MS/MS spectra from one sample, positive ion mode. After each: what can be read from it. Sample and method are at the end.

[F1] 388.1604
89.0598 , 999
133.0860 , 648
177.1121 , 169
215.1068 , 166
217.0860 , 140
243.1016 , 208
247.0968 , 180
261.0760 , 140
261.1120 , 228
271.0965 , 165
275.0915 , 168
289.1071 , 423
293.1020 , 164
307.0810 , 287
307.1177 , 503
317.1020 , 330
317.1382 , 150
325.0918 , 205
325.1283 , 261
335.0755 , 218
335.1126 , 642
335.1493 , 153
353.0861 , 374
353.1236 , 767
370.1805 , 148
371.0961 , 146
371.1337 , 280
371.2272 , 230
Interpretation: Ion C17H26NO9+, likely [M+NH4]+ of C17H22O9; structure open. (p = 0.99). Retention 183 s.
Annotated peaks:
  89.0598 = C4H9O2+
  133.0860 = C6H13O3+
  177.1121 = C8H17O4+
  215.1068 = C14H15O2+
  243.1016 = C15H15O3+
  247.0968 = C14H15O4+
  261.0760 = C14H13O5+
  261.1120 = C15H17O4+
  271.0965 = C16H15O4+
  275.0915 = C15H15O5+
  289.1071 = C16H17O5+ (CH9NO4 lost)
  293.1020 = C15H17O6+ (C2H9NO3 lost)
  307.0810 = C15H15O7+ (C2H11NO2 lost)
  307.1177 = C16H19O6+ (CH7NO3 lost)
  317.1020 = C17H17O6+ (H9NO3 lost)
  325.0918 = C15H17O8+ (C2H9NO lost)
  325.1283 = C16H21O7+ (CH5NO2 lost)
  335.1126 = C17H19O7+ (2 H2O + NH3 lost)
  353.1236 = C17H21O8+ (H2O + NH3 lost)
  371.1337 = C17H23O9+ (NH3 lost)

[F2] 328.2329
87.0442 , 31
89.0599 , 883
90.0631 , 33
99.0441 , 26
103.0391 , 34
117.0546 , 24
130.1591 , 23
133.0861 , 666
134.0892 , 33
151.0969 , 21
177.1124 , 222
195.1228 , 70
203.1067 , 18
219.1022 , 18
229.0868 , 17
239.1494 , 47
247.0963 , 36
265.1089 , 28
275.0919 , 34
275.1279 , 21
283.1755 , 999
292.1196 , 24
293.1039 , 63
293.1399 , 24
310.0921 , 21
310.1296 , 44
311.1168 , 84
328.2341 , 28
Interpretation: Ion C14H34NO7+, likely [M+NH4]+ of C14H30O7; structure open. (p = 0.98). Retention 170 s.
Annotated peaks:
  89.0599 = C4H9O2+
  133.0861 = C6H13O3+
  177.1124 = C8H17O4+
  195.1228 = C8H19O5+
  239.1494 = C10H23O6+ (C4H11NO lost)
  283.1755 = C12H27O7+ (C2H7N lost)
  328.2341 = precursor

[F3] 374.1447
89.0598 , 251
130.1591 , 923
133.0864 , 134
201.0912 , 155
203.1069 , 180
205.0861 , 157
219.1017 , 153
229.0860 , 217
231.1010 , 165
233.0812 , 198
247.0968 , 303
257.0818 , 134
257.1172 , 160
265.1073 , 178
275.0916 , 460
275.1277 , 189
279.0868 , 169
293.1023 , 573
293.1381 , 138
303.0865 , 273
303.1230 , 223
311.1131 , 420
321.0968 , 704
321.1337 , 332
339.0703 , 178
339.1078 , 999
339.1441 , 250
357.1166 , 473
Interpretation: Ion formula C16H24NO9+; adduct and structure open. (p = 1.00). Retention 166 s.
Annotated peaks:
  89.0598 = C4H9O2+
  133.0864 = C6H13O3+
  201.0912 = C13H13O2+
  203.1069 = C13H15O2+
  205.0861 = C12H13O3+
  219.1017 = C13H15O3+
  229.0860 = C14H13O3+
  231.1010 = C14H15O3+
  233.0812 = C13H13O4+
  247.0968 = C14H15O4+
  257.0818 = C15H13O4+
  265.1073 = C14H17O5+
  275.0916 = C15H15O5+ (CH9NO4 lost)
  279.0868 = C14H15O6+ (C2H9NO3 lost)
  293.1023 = C15H17O6+ (CH7NO3 lost)
  303.0865 = C16H15O6+ (H9NO3 lost)
  311.1131 = C15H19O7+ (CH5NO2 lost)
  321.0968 = C16H17O7+ (2 H2O + NH3 lost)
  339.1078 = C16H19O8+ (H2O + NH3 lost)

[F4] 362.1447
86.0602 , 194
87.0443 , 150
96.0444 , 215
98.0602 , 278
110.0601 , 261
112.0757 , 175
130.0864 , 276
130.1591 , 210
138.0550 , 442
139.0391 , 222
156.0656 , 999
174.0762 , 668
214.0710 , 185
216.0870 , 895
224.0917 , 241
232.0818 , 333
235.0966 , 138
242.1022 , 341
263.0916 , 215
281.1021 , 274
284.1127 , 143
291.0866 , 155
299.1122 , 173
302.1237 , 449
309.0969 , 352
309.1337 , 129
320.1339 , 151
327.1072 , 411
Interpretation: Ion formula C15H24NO9+; adduct and structure open. (p = 0.97). Retention 162 s.
Annotated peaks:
  86.0602 = C4H8NO+
  87.0443 = C4H7O2+
  96.0444 = C5H6NO+
  98.0602 = C5H8NO+
  110.0601 = C6H8NO+
  112.0757 = C6H10NO+
  130.0864 = C6H12NO2+
  130.1591 = C8H20N+
  138.0550 = C7H8NO2+
  139.0391 = C7H7O3+
  156.0656 = C7H10NO3+
  174.0762 = C7H12NO4+
  214.0710 = C9H12NO5+
  216.0870 = C9H14NO5+
  224.0917 = C11H14NO4+
  232.0818 = C9H14NO6+
  235.0966 = C13H15O4+
  242.1022 = C11H16NO5+
  263.0916 = C14H15O5+ (CH9NO4 lost)
  281.1021 = C14H17O6+ (CH7NO3 lost)
  284.1127 = C13H18NO6+ (C2H6O3 lost)
  291.0866 = C15H15O6+ (H9NO3 lost)
  299.1122 = C14H19O7+ (CH5NO2 lost)
  302.1237 = C13H20NO7+ (C2H4O2 lost)
  309.0969 = C15H17O7+ (2 H2O + NH3 lost)
  320.1339 = C13H22NO8+ (C2H2O lost)
  327.1072 = C15H19O8+ (H2O + NH3 lost)

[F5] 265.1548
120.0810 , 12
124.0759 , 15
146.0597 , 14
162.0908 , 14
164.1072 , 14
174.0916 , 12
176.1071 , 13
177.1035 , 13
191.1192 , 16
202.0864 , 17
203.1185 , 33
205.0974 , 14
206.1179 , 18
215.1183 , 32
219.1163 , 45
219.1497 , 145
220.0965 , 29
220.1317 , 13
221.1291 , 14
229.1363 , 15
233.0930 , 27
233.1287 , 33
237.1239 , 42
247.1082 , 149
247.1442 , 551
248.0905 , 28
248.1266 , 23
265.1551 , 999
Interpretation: Ion formula C14H21N2O3+; adduct and structure open. (p = 1.00). Retention 173 s.
Annotated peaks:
  203.1185 = C12H15N2O+ (C2H6O2 lost)
  215.1183 = C13H15N2O+ (CH6O2 lost)
  219.1497 = C13H19N2O+ (CH2O2 lost)
  220.0965 = C12H14NO3+ (C2H7N lost)
  233.1287 = C13H17N2O2+ (CH4O lost)
  237.1239 = C12H17N2O3+ (C2H4 lost)
  247.1442 = C14H19N2O2+ (H2O lost)
  265.1551 = precursor

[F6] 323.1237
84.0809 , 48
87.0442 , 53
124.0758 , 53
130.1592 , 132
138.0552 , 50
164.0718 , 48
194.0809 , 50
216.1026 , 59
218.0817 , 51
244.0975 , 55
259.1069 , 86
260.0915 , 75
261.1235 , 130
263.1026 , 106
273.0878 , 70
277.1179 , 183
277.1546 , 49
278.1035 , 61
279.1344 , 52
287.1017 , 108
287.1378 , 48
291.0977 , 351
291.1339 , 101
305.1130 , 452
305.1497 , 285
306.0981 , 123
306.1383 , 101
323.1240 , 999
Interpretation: Ion formula C15H19N2O6+; adduct and structure open. (p = 0.99). Retention 162 s.
Annotated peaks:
  84.0809 = C5H10N+
  87.0442 = C4H7O2+
  124.0758 = C7H10NO+
  138.0552 = C7H8NO2+
  194.0809 = C10H12NO3+
  216.1026 = C13H14NO2+
  218.0817 = C12H12NO3+
  244.0975 = C14H14NO3+ (CH5NO3 lost)
  260.0915 = C14H14NO4+ (CH5NO2 lost)
  261.1235 = C14H17N2O3+ (CH2O3 lost)
  263.1026 = C13H15N2O4+ (C2H4O2 lost)
  273.0878 = C14H13N2O4+ (CH6O2 lost)
  277.1179 = C14H17N2O4+ (CH2O2 lost)
  278.1035 = C14H16NO5+ (CH3NO lost)
  279.1344 = C14H19N2O4+ (CO2 lost)
  291.0977 = C14H15N2O5+ (CH4O lost)
  305.1130 = C15H17N2O5+ (H2O lost)
  306.0981 = C15H16NO6+ (NH3 lost)
  323.1240 = precursor

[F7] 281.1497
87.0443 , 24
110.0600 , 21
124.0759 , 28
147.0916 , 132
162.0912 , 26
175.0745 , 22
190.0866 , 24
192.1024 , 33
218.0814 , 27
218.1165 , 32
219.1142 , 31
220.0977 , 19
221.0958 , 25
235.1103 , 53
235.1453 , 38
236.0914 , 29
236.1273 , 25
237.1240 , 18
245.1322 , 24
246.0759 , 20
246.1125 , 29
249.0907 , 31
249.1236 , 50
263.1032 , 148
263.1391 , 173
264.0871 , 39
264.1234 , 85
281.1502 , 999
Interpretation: Ion formula C14H21N2O4+; adduct and structure open. (p = 0.91). Retention 163 s.
Annotated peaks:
  87.0443 = C4H7O2+
  110.0600 = C6H8NO+
  124.0759 = C7H10NO+
  147.0916 = C9H11N2+
  162.0912 = C10H12NO+
  175.0745 = C11H11O2+
  190.0866 = C11H12NO2+ (C3H9NO2 lost)
  192.1024 = C11H14NO2+ (C3H7NO2 lost)
  218.0814 = C12H12NO3+ (C2H9NO lost)
  220.0977 = C12H14NO3+ (C2H7NO lost)
  236.0914 = C12H14NO4+ (C2H7N lost)
  237.1240 = C12H17N2O3+ (C2H4O lost)
  246.1125 = C14H16NO3+ (H2O + NH3 lost)
  249.1236 = C13H17N2O3+ (CH4O lost)
  263.1391 = C14H19N2O3+ (H2O lost)
  264.1234 = C14H18NO4+ (NH3 lost)
  281.1502 = precursor

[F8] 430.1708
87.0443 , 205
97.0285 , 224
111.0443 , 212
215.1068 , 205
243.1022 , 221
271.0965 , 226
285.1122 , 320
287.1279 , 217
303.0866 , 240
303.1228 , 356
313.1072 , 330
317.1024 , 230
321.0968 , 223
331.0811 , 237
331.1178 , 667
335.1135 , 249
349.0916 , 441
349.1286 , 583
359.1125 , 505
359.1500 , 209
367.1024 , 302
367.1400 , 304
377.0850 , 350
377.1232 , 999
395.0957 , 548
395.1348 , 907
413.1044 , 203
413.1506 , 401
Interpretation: Ion C19H28NO10+, likely [M+NH4]+ of C19H24O10; structure open. (p = 0.98). Retention 184 s.
Annotated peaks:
  87.0443 = C4H7O2+
  97.0285 = C5H5O2+
  111.0443 = C6H7O2+
  215.1068 = C14H15O2+
  271.0965 = C16H15O4+
  285.1122 = C17H17O4+
  287.1279 = C17H19O4+
  303.0866 = C16H15O6+
  303.1228 = C17H19O5+
  313.1072 = C18H17O5+
  317.1024 = C17H17O6+
  321.0968 = C16H17O7+
  331.0811 = C17H15O7+ (C2H13NO3 lost)
  331.1178 = C18H19O6+ (CH9NO4 lost)
  335.1135 = C17H19O7+ (C2H9NO3 lost)
  349.0916 = C17H17O8+ (C2H11NO2 lost)
  349.1286 = C18H21O7+ (CH7NO3 lost)
  359.1125 = C19H19O7+ (H9NO3 lost)
  367.1024 = C17H19O9+ (C2H9NO lost)
  367.1400 = C18H23O8+ (CH5NO2 lost)
  377.1232 = C19H21O8+ (2 H2O + NH3 lost)
  395.1348 = C19H23O9+ (H2O + NH3 lost)

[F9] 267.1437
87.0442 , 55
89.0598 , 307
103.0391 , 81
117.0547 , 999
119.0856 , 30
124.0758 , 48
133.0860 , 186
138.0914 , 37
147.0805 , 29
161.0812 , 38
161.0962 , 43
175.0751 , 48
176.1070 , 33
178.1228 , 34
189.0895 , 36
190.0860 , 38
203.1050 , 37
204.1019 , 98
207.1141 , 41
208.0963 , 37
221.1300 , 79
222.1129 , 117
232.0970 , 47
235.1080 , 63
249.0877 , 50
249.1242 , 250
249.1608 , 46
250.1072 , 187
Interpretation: Ion C11H23O7+, likely [M+H]+ of C11H22O7; structure open. Class: Carboxylic acids and derivatives. (p = 0.99). Retention 185 s.
Annotated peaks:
  87.0442 = C4H7O2+
  89.0598 = C4H9O2+
  103.0391 = C4H7O3+
  117.0547 = C5H9O3+
  133.0860 = C6H13O3+

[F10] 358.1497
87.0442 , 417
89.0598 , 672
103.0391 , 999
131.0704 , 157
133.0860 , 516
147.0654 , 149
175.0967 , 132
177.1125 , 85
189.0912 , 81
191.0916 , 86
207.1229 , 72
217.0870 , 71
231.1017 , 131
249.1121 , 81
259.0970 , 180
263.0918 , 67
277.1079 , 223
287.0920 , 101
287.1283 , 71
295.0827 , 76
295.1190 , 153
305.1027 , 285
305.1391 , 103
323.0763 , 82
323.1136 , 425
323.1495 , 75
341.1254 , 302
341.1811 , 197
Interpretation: Ion formula C16H24NO8+; adduct and structure open. (p = 1.00). Retention 183 s.
Annotated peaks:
  87.0442 = C4H7O2+
  89.0598 = C4H9O2+
  103.0391 = C4H7O3+
  131.0704 = C6H11O3+
  133.0860 = C6H13O3+
  147.0654 = C6H11O4+
  175.0967 = C8H15O4+
  177.1125 = C8H17O4+
  189.0912 = C12H13O2+
  191.0916 = C8H15O5+
  207.1229 = C9H19O5+
  217.0870 = C13H13O3+
  231.1017 = C14H15O3+
  249.1121 = C14H17O4+
  259.0970 = C15H15O4+ (CH9NO4 lost)
  263.0918 = C14H15O5+ (C2H9NO3 lost)
  277.1079 = C15H17O5+ (CH7NO3 lost)
  287.0920 = C16H15O5+ (H9NO3 lost)
  305.1027 = C16H17O6+ (2 H2O + NH3 lost)
  323.1136 = C16H19O7+ (H2O + NH3 lost)

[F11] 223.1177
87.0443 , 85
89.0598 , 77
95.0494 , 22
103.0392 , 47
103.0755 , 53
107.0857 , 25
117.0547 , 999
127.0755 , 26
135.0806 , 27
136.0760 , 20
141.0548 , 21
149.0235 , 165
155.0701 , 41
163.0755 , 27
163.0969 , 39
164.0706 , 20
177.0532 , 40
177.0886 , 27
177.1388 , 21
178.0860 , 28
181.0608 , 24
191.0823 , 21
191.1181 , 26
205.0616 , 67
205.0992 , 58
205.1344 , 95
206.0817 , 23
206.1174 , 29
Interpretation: Ion C9H19O6+, likely [M+H]+ of C9H18O6; structure open. (p = 0.97). Retention 169 s.
Annotated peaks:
  87.0443 = C4H7O2+
  89.0598 = C4H9O2+
  103.0392 = C4H7O3+
  103.0755 = C5H11O2+
  117.0547 = C5H9O3+
  155.0701 = C8H11O3+ (CH8O3 lost)

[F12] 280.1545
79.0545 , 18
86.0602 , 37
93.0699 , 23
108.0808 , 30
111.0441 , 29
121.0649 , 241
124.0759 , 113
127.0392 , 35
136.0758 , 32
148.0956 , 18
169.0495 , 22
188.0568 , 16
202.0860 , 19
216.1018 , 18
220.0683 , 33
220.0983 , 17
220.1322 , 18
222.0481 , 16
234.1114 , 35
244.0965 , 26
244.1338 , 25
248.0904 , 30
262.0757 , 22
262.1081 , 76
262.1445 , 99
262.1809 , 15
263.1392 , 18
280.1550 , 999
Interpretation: Ion formula C15H22NO4+; adduct and structure open. (p = 1.00). Retention 175 s.
Annotated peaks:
  79.0545 = C6H7+
  86.0602 = C4H8NO+
  93.0699 = C7H9+
  108.0808 = C7H10N+
  111.0441 = C6H7O2+
  121.0649 = C8H9O+
  124.0759 = C7H10NO+
  127.0392 = C6H7O3+
  136.0758 = C8H10NO+
  169.0495 = C8H9O4+
  202.0860 = C12H12NO2+ (C3H10O2 lost)
  216.1018 = C13H14NO2+ (C2H8O2 lost)
  244.1338 = C15H18NO2+ (2 H2O lost)
  262.1445 = C15H20NO3+ (H2O lost)
  280.1550 = precursor

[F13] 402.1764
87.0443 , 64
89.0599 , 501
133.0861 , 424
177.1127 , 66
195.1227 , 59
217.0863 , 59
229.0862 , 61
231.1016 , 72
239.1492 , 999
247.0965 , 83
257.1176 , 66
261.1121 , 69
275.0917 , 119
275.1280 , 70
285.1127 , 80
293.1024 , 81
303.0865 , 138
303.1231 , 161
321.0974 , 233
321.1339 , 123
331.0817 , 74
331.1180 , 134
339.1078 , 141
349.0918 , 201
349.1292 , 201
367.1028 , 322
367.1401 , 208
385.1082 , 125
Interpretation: Ion C18H28NO9+, likely [M+NH4]+ of C18H24O9; structure open. (p = 0.98). Retention 177 s.
Annotated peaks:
  87.0443 = C4H7O2+
  89.0599 = C4H9O2+
  133.0861 = C6H13O3+
  177.1127 = C8H17O4+
  195.1227 = C8H19O5+
  217.0863 = C13H13O3+
  239.1492 = C10H23O6+
  257.1176 = C16H17O3+
  261.1121 = C15H17O4+
  275.0917 = C15H15O5+
  275.1280 = C16H19O4+
  285.1127 = C17H17O4+
  293.1024 = C15H17O6+
  303.0865 = C16H15O6+ (C2H13NO3 lost)
  303.1231 = C17H19O5+ (CH9NO4 lost)
  321.0974 = C16H17O7+ (C2H11NO2 lost)
  321.1339 = C17H21O6+ (CH7NO3 lost)
  331.1180 = C18H19O6+ (H9NO3 lost)
  339.1078 = C16H19O8+ (C2H9NO lost)
  349.1292 = C18H21O7+ (2 H2O + NH3 lost)
  367.1401 = C18H23O8+ (H2O + NH3 lost)

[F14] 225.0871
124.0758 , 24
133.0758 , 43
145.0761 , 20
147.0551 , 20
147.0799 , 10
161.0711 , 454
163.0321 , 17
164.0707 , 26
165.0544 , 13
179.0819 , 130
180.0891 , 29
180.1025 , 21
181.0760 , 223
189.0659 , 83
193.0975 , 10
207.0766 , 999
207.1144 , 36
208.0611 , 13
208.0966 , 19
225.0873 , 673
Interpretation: Ion C10H13N2O4+, likely [M+H]+ of C10H12N2O4; structure open. (p = 0.92). Retention 180 s.
Annotated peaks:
  133.0758 = C8H9N2+ (C2H4O4 lost)
  161.0711 = C9H9N2O+ (CH2O2 + H2O lost)
  179.0819 = C9H11N2O2+ (CH2O2 lost)
  189.0659 = C10H9N2O2+ (2 H2O lost)
  207.0766 = C10H11N2O3+ (H2O lost)
  225.0873 = precursor

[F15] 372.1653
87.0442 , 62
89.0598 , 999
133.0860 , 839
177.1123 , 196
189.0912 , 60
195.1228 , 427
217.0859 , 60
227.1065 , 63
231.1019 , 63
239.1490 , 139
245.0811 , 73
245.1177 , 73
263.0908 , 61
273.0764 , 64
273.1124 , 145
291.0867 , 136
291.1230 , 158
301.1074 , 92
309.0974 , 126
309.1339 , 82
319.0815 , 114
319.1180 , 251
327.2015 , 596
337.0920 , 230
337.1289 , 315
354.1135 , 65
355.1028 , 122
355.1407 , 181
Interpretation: Ion C17H26NO8+, likely [M+NH4]+ of C17H22O8; structure open. (p = 0.99). Retention 184 s.
Annotated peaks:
  87.0442 = C4H7O2+
  89.0598 = C4H9O2+
  133.0860 = C6H13O3+
  177.1123 = C8H17O4+
  189.0912 = C12H13O2+
  195.1228 = C8H19O5+
  227.1065 = C15H15O2+
  231.1019 = C14H15O3+
  245.0811 = C14H13O4+
  245.1177 = C15H17O3+
  263.0908 = C14H15O5+
  273.0764 = C15H13O5+ (C2H13NO3 lost)
  273.1124 = C16H17O4+ (CH9NO4 lost)
  291.0867 = C15H15O6+ (C2H11NO2 lost)
  291.1230 = C16H19O5+ (CH7NO3 lost)
  301.1074 = C17H17O5+ (H9NO3 lost)
  309.0974 = C15H17O7+ (C2H9NO lost)
  309.1339 = C16H21O6+ (CH5NO2 lost)
  319.1180 = C17H19O6+ (2 H2O + NH3 lost)
  337.1289 = C17H21O7+ (H2O + NH3 lost)

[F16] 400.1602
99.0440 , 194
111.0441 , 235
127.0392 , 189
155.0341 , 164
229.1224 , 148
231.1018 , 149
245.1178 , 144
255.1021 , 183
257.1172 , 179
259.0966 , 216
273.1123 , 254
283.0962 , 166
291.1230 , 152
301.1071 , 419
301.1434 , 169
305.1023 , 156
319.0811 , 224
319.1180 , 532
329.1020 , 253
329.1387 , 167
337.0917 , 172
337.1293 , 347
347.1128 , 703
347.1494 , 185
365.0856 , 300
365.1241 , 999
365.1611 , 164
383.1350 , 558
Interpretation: Ion formula C18H26NO9+; adduct and structure open. (p = 1.00). Retention 186 s.
Annotated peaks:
  99.0440 = C5H7O2+
  111.0441 = C6H7O2+
  127.0392 = C6H7O3+
  155.0341 = C7H7O4+
  229.1224 = C15H17O2+
  231.1018 = C14H15O3+
  245.1178 = C15H17O3+
  255.1021 = C16H15O3+
  257.1172 = C16H17O3+
  259.0966 = C15H15O4+
  273.1123 = C16H17O4+
  283.0962 = C17H15O4+
  291.1230 = C16H19O5+
  301.1071 = C17H17O5+ (CH9NO4 lost)
  305.1023 = C16H17O6+ (C2H9NO3 lost)
  319.0811 = C16H15O7+ (C2H11NO2 lost)
  319.1180 = C17H19O6+ (CH7NO3 lost)
  329.1020 = C18H17O6+ (H9NO3 lost)
  337.0917 = C16H17O8+ (C2H9NO lost)
  337.1293 = C17H21O7+ (CH5NO2 lost)
  347.1128 = C18H19O7+ (2 H2O + NH3 lost)
  365.1241 = C18H21O8+ (H2O + NH3 lost)
  383.1350 = C18H23O9+ (NH3 lost)

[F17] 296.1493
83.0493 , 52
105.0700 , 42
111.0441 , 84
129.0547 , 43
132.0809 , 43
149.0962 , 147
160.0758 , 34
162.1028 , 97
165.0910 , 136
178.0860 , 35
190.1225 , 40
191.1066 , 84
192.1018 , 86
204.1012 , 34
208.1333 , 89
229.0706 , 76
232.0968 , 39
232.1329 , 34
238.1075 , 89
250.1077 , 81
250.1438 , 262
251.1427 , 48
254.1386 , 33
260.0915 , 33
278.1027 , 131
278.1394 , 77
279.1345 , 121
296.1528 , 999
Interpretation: Unknown. Retention 184 s.

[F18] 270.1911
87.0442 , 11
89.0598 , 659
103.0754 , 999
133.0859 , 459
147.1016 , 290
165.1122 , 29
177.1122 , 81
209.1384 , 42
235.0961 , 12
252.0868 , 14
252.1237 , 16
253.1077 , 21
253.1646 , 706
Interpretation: 2,5,8,11,14-Pentaoxahexadecan-16-ol, COCCOCCOCCOCCOCCO; C11H24O6, [M+NH4]+. No standard was run. (p = 0.95). Retention 184 s.
Structure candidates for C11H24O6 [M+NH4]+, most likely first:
  2,5,8,11,14-Pentaoxahexadecan-16-ol, COCCOCCOCCOCCOCCO 0.95
  other 0.05
Annotated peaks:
  89.0598 = C4H9O2+
  103.0754 = C5H11O2+ (piece *CCOCCOC)
  133.0859 = C6H13O3+
  147.1016 = C7H15O3+ (piece *CCOCCOCCOC)
  177.1122 = C8H17O4+ (C3H11NO2 lost)
  209.1384 = C9H21O5+ (C2H7NO lost)
  253.1646 = C11H25O6+ (NH3 lost)

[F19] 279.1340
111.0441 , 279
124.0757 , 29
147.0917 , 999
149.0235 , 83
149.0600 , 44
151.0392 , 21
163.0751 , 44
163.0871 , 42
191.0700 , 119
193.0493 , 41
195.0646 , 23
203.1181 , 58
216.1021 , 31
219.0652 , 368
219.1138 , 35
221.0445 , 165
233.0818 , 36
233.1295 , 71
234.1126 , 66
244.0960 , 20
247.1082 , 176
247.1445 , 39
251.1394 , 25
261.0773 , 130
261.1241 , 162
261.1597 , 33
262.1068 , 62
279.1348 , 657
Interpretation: Ion formula C14H19N2O4+; adduct and structure open. (p = 0.99). Retention 182 s.
Annotated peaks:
  111.0441 = C6H7O2+
  147.0917 = C9H11N2+
  149.0235 = C8H5O3+
  149.0600 = C9H9O2+
  163.0751 = C10H11O2+
  163.0871 = C9H11N2O+
  191.0700 = C11H11O3+ (C3H8N2O lost)
  193.0493 = C10H9O4+ (C4H10N2 lost)
  203.1181 = C12H15N2O+ (C2H4O3 lost)
  219.0652 = C12H11O4+ (C2H8N2 lost)
  233.1295 = C13H17N2O2+ (CH2O2 lost)
  234.1126 = C13H16NO3+ (CH3NO lost)
  247.1082 = C13H15N2O3+ (CH4O lost)
  261.1241 = C14H17N2O3+ (H2O lost)
  262.1068 = C14H16NO4+ (NH3 lost)
  279.1348 = precursor

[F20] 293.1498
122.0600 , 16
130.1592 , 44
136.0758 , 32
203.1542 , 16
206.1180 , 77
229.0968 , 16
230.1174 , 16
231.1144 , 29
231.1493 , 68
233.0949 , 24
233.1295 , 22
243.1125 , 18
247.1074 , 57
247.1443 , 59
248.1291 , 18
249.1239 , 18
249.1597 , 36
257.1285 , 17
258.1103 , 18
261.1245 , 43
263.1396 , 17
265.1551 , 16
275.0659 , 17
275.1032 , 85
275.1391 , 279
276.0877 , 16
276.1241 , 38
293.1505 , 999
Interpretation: Ion formula C15H21N2O4+; adduct and structure open. (p = 1.00). Retention 164 s.
Annotated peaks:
  122.0600 = C7H8NO+
  136.0758 = C8H10NO+
  203.1542 = C13H19N2+ (C2H2O4 lost)
  206.1180 = C12H16NO2+ (C3H5NO2 lost)
  229.0968 = C13H13N2O2+ (C2H8O2 lost)
  230.1174 = C14H16NO2+ (CH5NO2 lost)
  231.1493 = C14H19N2O+ (CH2O3 lost)
  233.1295 = C13H17N2O2+ (C2H4O2 lost)
  243.1125 = C14H15N2O2+ (CH6O2 lost)
  247.1074 = C13H15N2O3+ (C2H6O lost)
  247.1443 = C14H19N2O2+ (CH2O2 lost)
  248.1291 = C14H18NO3+ (CH3NO lost)
  249.1239 = C13H17N2O3+ (C2H4O lost)
  249.1597 = C14H21N2O2+ (CO2 lost)
  257.1285 = C15H17N2O2+ (2 H2O lost)
  261.1245 = C14H17N2O3+ (CH4O lost)
  263.1396 = C14H19N2O3+ (CH2O lost)
  265.1551 = C14H21N2O3+ (CO lost)
  275.1391 = C15H19N2O3+ (H2O lost)
  276.1241 = C15H18NO4+ (NH3 lost)
  293.1505 = precursor

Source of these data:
Source given for the study: Ocean Environmental Samples
Acquired on: Q Exactive
This injection: method: Q Exactive LC-MS
Title: 220420 PlumesBlooms EnvMetabOrbi
